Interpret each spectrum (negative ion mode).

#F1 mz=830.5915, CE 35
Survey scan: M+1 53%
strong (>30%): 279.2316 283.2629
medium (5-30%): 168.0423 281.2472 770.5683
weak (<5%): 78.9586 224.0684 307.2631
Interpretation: phosphatidylcholine; PC 36:2; C44H84NO8P; [M+HCOO]-. Sum composition; the individual chains are not resolved. Retention time: 9.9 min.
Peak formulas, by exact mass: m/z 770.5683 C43H81NO8P- loss of C2H4O2 | m/z 283.2629 C18H35O2- | m/z 281.2472 C18H33O2- | m/z 279.2316 C18H31O2- | m/z 168.0423 C4H11NO4P- | m/z 78.9586 O3P-

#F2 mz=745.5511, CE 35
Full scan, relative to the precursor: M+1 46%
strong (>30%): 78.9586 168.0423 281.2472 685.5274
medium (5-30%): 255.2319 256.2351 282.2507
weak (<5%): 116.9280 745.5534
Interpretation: Lipid: SM 34:2;O2 (C39H77N2O6P, [M+HCOO]-). Retention time: 9.9 min.
Peak formulas, by exact mass: m/z 745.5534 C40H78N2O8P- precursor | m/z 685.5274 C38H74N2O6P- loss of C2H4O2 | m/z 281.2472 C18H33O2- | m/z 255.2319 C16H31O2- | m/z 168.0423 C4H11NO4P- | m/z 78.9586 O3P-

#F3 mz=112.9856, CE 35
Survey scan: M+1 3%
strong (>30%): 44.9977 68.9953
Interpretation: Ion formula C2F3O2-; adduct and structure open. Likely class: Carboxylic acids and derivatives. May be an in-source fragment. (p = 0.98). Retention time: 9.9 min.
Peak formulas, by exact mass: m/z 68.9953 CF3- loss of CO2

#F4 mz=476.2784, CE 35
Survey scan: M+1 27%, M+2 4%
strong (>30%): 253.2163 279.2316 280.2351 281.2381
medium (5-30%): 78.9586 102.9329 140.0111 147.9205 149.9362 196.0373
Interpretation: lysophosphatidylethanolamine; LPE 18:2; C23H44NO7P; [M-H]-. Retention time: 9.9 min.
Peak formulas, by exact mass: m/z 279.2316 C18H31O2- | m/z 253.2163 C16H29O2- | m/z 196.0373 C5H11NO5P- | m/z 140.0111 C2H7NO4P- | m/z 78.9586 O3P-

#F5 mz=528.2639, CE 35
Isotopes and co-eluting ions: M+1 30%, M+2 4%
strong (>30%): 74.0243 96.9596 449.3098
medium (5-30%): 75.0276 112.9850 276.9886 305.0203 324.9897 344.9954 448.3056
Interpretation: Ion C26H42NO8S-, likely [M-H]- of C26H43NO8S; structure open. Likely class: Steroids and steroid derivatives. (p = 0.95). Retention time: 9.9 min.
Peak formulas, by exact mass: m/z 448.3056 C26H42NO5- loss of SO3 | m/z 96.9596 HO4S- | m/z 74.0243 C2H4NO2-
Chance of each structure for C26H43NO8S [M-H]-: CC(CCC(=O)NCC(=O)O)C1CCC2C3C(O)CC4CC(OS(=O)(=O)O)CCC4(C)C3CCC12C (12%) | glycochenodeoxycholic acid 7-sulfate, CC(CCC(=O)NCC(=O)O)C1CCC2C3C(OS(=O)(=O)O)CC4CC(O)CCC4(C)C3CCC12C (12%) | other (76%)

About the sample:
Sample origin: Homo sapiens
Acquired on: Thermo Orbitrap Fusion Lumos Tribrid
Preparation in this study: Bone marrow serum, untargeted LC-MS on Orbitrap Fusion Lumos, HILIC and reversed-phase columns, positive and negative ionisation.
Time: day 28 after CAR T infusion
Treatment: CD19 CAR T cell therapy
Material: bone marrow serum
Method: reversed-phase negative
Clinical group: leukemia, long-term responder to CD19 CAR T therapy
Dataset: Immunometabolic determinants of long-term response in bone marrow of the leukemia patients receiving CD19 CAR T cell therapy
